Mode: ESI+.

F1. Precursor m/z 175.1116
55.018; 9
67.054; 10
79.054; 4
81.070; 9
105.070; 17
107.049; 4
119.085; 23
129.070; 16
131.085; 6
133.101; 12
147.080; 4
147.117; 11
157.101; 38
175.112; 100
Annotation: Ion formula C12H15O+; adduct and structure open. Possibly formed in the source. Confidence 1.00. Observed at 5.2 min.
Annotated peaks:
175.112: C12H15O+ precursor
157.101: C12H13+ (H2O lost)
147.117: C11H15+ (CO lost)
147.080: C10H11O+ (C2H4 lost)
133.101: C10H13+ (C2H2O lost)
131.085: C10H11+ (C2H4O lost)
129.070: C10H9+ (C2H6O lost)
119.085: C9H11+ (C3H4O lost)
107.049: C7H7O+ (C5H8 lost)
105.070: C8H9+ (C4H6O lost)
81.070: C6H9+ (C6H6O lost)
79.054: C6H7+ (C6H8O lost)
67.054: C5H7+ (C7H8O lost)
55.018: C3H3O+ (C9H12 lost)

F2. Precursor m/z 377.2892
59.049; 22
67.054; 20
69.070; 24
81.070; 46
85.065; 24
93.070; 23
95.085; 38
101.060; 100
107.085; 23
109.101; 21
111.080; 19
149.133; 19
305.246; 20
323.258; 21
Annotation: Ion C20H41O6+, likely [M+H]+ of C20H40O6; structure open. Confidence 0.93. Observed at 5.2 min.
Annotated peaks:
323.258: C20H35O3+ (3 H2O lost)
305.246: C20H33O2+ (H8O4 lost)
149.133: C11H17+
111.080: C7H11O+
109.101: C8H13+
107.085: C8H11+
101.060: C5H9O2+
95.085: C7H11+
93.070: C7H9+
85.065: C5H9O+
81.070: C6H9+
69.070: C5H9+
67.054: C5H7+
59.049: C3H7O+

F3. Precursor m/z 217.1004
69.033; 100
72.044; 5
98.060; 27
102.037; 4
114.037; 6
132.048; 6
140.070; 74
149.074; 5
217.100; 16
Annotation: Ion formula probably C9H17N2O2S+. Likely class: Carboxylic acids and derivatives. Confidence 0.84. Observed at 4.5 min.
Annotated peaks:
217.100: C9H17N2O2S+ precursor
149.074: C5H13N2OS+ (C4H4O lost)
140.070: C7H10NO2+ (C2H7NS lost)
132.048: C5H10NOS+ (C4H7NO lost)
114.037: C5H8NS+ (C4H9NO2 lost)
102.037: C4H8NS+ (C5H9NO2 lost)
98.060: C5H8NO+ (C4H9NOS lost)
72.044: C3H6NO+ (C6H11NOS lost)
69.033: C4H5O+ (C5H12N2OS lost)

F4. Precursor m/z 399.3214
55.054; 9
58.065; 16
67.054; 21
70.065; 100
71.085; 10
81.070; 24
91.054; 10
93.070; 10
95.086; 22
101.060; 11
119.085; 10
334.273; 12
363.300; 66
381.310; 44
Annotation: Ion C22H43N2O4+, likely [M+H]+ of C22H42N2O4; structure open. Confidence 0.90. Observed at 5.6 min.
Annotated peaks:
381.310: C22H41N2O3+ (H2O lost)
363.300: C22H39N2O2+ (2 H2O lost)
334.273: C21H36NO2+ (CH7NO2 lost)
119.085: C9H11+
101.060: C5H9O2+
95.086: C7H11+
93.070: C7H9+
91.054: C7H7+
81.070: C6H9+
71.085: C5H11+
70.065: C4H8N+
67.054: C5H7+
58.065: C3H8N+
55.054: C4H7+

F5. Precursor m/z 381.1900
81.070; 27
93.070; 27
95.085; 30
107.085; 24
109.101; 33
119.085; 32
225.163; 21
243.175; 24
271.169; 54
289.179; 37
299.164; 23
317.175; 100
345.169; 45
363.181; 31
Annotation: Formula C20H28O7 ([M+H]+), rings plus double bonds: 7. No structure assigned. Observed at 3.9 min.
Annotated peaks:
345.169: C20H25O5+ (2 H2O lost)
317.175: C19H25O4+ (CH2O2 + H2O lost)
299.164: C19H23O3+ (CH6O4 lost)
289.179: C18H25O3+ (C2H4O4 lost)
271.169: C18H23O2+ (C2H6O5 lost)
243.175: C17H23O+ (C3H6O6 lost)
225.163: C17H21+ (C3H8O7 lost)
119.085: C9H11+
109.101: C8H13+
107.085: C8H11+
95.085: C7H11+
93.070: C7H9+
81.070: C6H9+

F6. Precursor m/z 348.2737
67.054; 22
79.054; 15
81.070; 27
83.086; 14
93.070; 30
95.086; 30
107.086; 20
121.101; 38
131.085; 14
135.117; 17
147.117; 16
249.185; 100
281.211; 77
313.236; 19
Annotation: Ion C18H38NO5+, likely [M+NH4]+ of C18H34O5; structure open. Likely class: Fatty Acyls. Confidence 0.92. Observed at 7.0 min.
Annotated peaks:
313.236: C18H33O4+ (H2O + NH3 lost)
281.211: C17H29O3+ (CH9NO2 lost)
249.185: C16H25O2+ (C2H13NO3 lost)
147.117: C11H15+
135.117: C10H15+
131.085: C10H11+
121.101: C9H13+
107.086: C8H11+
95.086: C7H11+
93.070: C7H9+
83.086: C6H11+
81.070: C6H9+
79.054: C6H7+
67.054: C5H7+
Ranked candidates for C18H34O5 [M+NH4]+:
COC(=O)CCCCCCCC(O)CCCCCCC(=O)OC (in silico): 11%
COC(=O)CCCCCCCCC(O)CCCCCC(=O)OC (in silico): 3%
none of these: 86%

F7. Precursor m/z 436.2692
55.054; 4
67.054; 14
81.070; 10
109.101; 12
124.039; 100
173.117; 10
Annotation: Formula only (level 4): ion C24H38NO6+; adduct uncertain. Observed at 5.2 min.
Annotated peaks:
173.117: C9H17O3+
109.101: C8H13+
81.070: C6H9+
67.054: C5H7+
55.054: C4H7+

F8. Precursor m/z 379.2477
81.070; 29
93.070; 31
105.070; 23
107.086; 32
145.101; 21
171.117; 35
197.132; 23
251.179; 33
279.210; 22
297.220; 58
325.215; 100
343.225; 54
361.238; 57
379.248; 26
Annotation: Level 3: related to the [M+H]+ ion of 3a-7,12-diketo-cholanic-acid, CC(CCC(=O)O)C1CCC2C3C(=O)CC4CC(O)CCC4(C)C3CC(=O)C12C, with -C2H2 (-26.0157 Da). Formula C22H34O5, [M+H]+. Treat the relationship as a lead only. Observed at 5.4 min.
Annotated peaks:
379.248: C22H35O5+ precursor
361.238: C22H33O4+ (H2O lost)
325.215: C22H29O2+ (3 H2O lost)
297.220: C21H29O+ (CH6O4 lost)
279.210: C21H27+ (CH8O5 lost)
197.132: C15H17+ (C7H18O5 lost)
171.117: C13H15+
145.101: C11H13+
107.086: C8H11+
105.070: C8H9+
93.070: C7H9+
81.070: C6H9+

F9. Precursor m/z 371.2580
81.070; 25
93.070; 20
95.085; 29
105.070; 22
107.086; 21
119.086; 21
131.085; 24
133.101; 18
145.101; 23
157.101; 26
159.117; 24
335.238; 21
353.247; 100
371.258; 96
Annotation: Level 3: related to the [M+H-2H2O]+ ion of Muricholic acid, CC(CCC(=O)O)C1CCC2C3C(O)C(O)C4CC(O)CCC4(C)C3CCC12C, with -H2 (-2.0157 Da). Ion formula C24H35O3+. The formula is firmer than the structure. Observed at 5.4 min.
Annotated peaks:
371.258: C24H35O3+ precursor
353.247: C24H33O2+ (H2O lost)
159.117: C12H15+
157.101: C12H13+
145.101: C11H13+
133.101: C10H13+
131.085: C10H11+
119.086: C9H11+
107.086: C8H11+
105.070: C8H9+
95.085: C7H11+
93.070: C7H9+
81.070: C6H9+

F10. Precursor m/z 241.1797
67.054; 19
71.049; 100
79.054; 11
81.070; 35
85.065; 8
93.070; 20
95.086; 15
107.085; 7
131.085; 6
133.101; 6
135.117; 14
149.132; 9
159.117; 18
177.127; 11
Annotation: Ion formula C14H25O3+; adduct and structure open. Confidence 0.99. Observed at 6.9 min.
Annotated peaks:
177.127: C12H17O+ (C2H8O2 lost)
159.117: C12H15+ (C2H10O3 lost)
149.132: C11H17+ (C3H8O3 lost)
135.117: C10H15+ (C4H10O3 lost)
131.085: C10H11+ (C4H14O3 lost)
107.085: C8H11+ (C6H14O3 lost)
95.086: C7H11+ (C7H14O3 lost)
93.070: C7H9+ (C7H16O3 lost)
85.065: C5H9O+ (C9H16O2 lost)
81.070: C6H9+ (C8H16O3 lost)
79.054: C6H7+ (C8H18O3 lost)
71.049: C4H7O+ (C10H18O2 lost)
67.054: C5H7+ (C9H18O3 lost)

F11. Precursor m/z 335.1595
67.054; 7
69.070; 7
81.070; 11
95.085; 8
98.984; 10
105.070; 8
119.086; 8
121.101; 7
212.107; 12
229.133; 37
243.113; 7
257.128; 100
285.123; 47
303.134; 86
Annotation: Ion C17H23N2O5+, likely [M+H]+ of C17H22N2O5; structure open. Confidence 0.94. Observed at 4.8 min.
Annotated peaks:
303.134: C16H19N2O4+ (CH4O lost)
285.123: C16H17N2O3+ (CH6O2 lost)
257.128: C15H17N2O2+ (C2H6O3 lost)
243.113: C14H15N2O2+ (C3H8O3 lost)
229.133: C14H17N2O+ (C3H6O4 lost)
212.107: C14H14NO+ (C3H9NO4 lost)
121.101: C9H13+
119.086: C9H11+
105.070: C8H9+
95.085: C7H11+
81.070: C6H9+
69.070: C5H9+
67.054: C5H7+

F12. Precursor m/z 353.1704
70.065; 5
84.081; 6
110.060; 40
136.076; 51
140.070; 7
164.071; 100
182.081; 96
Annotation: Formula only (level 4): C17H24N2O6, [M+H]+. Observed at 3.7 min.
Annotated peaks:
182.081: C9H12NO3+ (C8H13NO3 lost)
164.071: C9H10NO2+ (C8H15NO4 lost)
140.070: C7H10NO2+
136.076: C8H10NO+
110.060: C6H8NO+
84.081: C5H10N+
70.065: C4H8N+

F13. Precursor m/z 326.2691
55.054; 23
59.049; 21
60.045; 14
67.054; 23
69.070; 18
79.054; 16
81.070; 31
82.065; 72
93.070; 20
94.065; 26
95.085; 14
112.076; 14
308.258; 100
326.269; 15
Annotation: Ion formula C19H36NO3+; adduct and structure open. Confidence 1.00. Observed at 5.0 min.
Annotated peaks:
326.269: C19H36NO3+ precursor
308.258: C19H34NO2+ (H2O lost)
112.076: C6H10NO+
95.085: C7H11+
94.065: C6H8N+
93.070: C7H9+
82.065: C5H8N+
81.070: C6H9+
79.054: C6H7+
69.070: C5H9+
67.054: C5H7+
60.045: C2H6NO+
59.049: C3H7O+
55.054: C4H7+

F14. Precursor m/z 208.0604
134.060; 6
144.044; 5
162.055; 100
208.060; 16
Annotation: Ion C10H10NO4+, likely [M+H]+ of C10H9NO4; structure open. Likely class: Indoles and derivatives. Confidence 0.97. Observed at 3.7 min.
Annotated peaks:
208.060: C10H10NO4+ precursor
162.055: C9H8NO2+ (CH2O2 lost)
144.044: C9H6NO+ (CH2O2 + H2O lost)
134.060: C8H8NO+ (C2H2O3 lost)
Ranked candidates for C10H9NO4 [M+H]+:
2-(7-hydroxy-2-oxo-1,3-dihydroindol-3-yl)acetic acid, O=C(O)CC1C(=O)Nc2c(O)cccc21: 14%
2-(6-hydroxy-2-oxo-1,3-dihydroindol-3-yl)acetic acid, O=C(O)CC1C(=O)Nc2cc(O)ccc21: 5%
2-(5-hydroxy-2-oxo-1,3-dihydroindol-3-yl)acetic acid, O=C(O)CC1C(=O)Nc2ccc(O)cc21 (in silico): 3%
none of these: 78%

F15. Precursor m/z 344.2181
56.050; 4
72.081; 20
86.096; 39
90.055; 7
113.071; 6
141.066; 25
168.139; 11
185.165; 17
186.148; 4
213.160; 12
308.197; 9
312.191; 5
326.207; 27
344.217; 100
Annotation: Ion C16H30N3O5+, likely [M+H]+ of C16H29N3O5; structure open. Confidence 0.72. Observed at 4.3 min.
Annotated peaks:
344.217: C16H30N3O5+ precursor
326.207: C16H28N3O4+ (H2O lost)
312.191: C15H26N3O4+ (CH4O lost)
308.197: C16H26N3O3+ (2 H2O lost)
213.160: C11H21N2O2+ (C5H9NO3 lost)
186.148: C10H20NO2+ (C6H10N2O3 lost)
185.165: C10H21N2O+ (C6H9NO4 lost)
168.139: C10H18NO+ (C6H12N2O4 lost)
141.066: C6H9N2O2+
113.071: C5H9N2O+
90.055: C3H8NO2+
86.096: C5H12N+
72.081: C4H10N+
56.050: C3H6N+

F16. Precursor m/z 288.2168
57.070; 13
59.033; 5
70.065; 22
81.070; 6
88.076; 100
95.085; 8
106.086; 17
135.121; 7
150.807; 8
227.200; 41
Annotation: Ion formula probably C15H30NO4+. Confidence 0.57. Observed at 6.1 min.
Annotated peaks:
227.200: C14H27O2+ (CH3NO2 lost)
106.086: C4H12NO2+ (C11H18O2 lost)
95.085: C7H11+ (C8H19NO4 lost)
88.076: C4H10NO+
81.070: C6H9+
70.065: C4H8N+
57.070: C4H9+

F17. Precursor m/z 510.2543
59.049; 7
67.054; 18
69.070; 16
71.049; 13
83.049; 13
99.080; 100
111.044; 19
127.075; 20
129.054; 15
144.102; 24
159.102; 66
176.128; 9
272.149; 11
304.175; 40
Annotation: Precursor ion composition C22H40NO12+; no structure assigned. Observed at 4.0 min.
Annotated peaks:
304.175: C14H26NO6+
272.149: C13H22NO5+
176.128: C8H18NO3+
159.102: C8H15O3+
129.054: C6H9O3+
127.075: C7H11O2+
111.044: C6H7O2+
99.080: C6H11O+
83.049: C5H7O+
71.049: C4H7O+
69.070: C5H9+
67.054: C5H7+
59.049: C3H7O+

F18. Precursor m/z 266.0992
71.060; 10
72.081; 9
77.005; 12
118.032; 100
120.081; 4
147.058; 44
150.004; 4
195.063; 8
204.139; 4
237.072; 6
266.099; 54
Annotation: Ion C9H20N3O2S2+, likely [M+H]+ of C9H19N3O2S2; structure open. Likely class: Carboxylic acids and derivatives. Confidence 0.94. Observed at 3.8 min.
Annotated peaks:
266.099: C9H20N3O2S2+ precursor
237.072: C8H17N2O2S2+ (CH3N lost)
195.063: C6H15N2OS2+ (C3H5NO lost)
150.004: C4H8NOS2+ (C5H12N2O lost)
147.058: C5H11N2OS+ (C4H9NOS lost)
120.081: C8H10N+ (CH10N2O2S2 lost)
118.032: C4H8NOS+ (C5H12N2OS lost)
77.005: C2H5OS+ (C7H15N3OS lost)
72.081: C4H10N+ (C5H10N2O2S2 lost)
71.060: C3H7N2+ (C6H13NO2S2 lost)
Ranked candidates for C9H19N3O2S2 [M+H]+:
CC(=O)NCCSSCCNC(=O)CCN (in silico): 21%
none of these: 79%

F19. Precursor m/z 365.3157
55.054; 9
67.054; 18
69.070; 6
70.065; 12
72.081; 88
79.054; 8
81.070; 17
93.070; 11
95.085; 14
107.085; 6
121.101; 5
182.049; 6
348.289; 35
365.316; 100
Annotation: Ion formula C22H41N2O2+; adduct and structure open. Confidence 0.99. Observed at 5.6 min.
Annotated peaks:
365.316: C22H41N2O2+ precursor
348.289: C22H38NO2+ (NH3 lost)
121.101: C9H13+
107.085: C8H11+
95.085: C7H11+
93.070: C7H9+
81.070: C6H9+
79.054: C6H7+
72.081: C4H10N+
70.065: C4H8N+
69.070: C5H9+
67.054: C5H7+
55.054: C4H7+

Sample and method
Sample origin: Mus musculus
Instrument: Q Exactive
Preparation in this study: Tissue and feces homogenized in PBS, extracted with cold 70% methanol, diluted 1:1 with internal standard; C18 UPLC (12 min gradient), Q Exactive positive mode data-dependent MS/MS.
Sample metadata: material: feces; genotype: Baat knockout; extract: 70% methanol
Project: BAAT knockout mouse metabolome
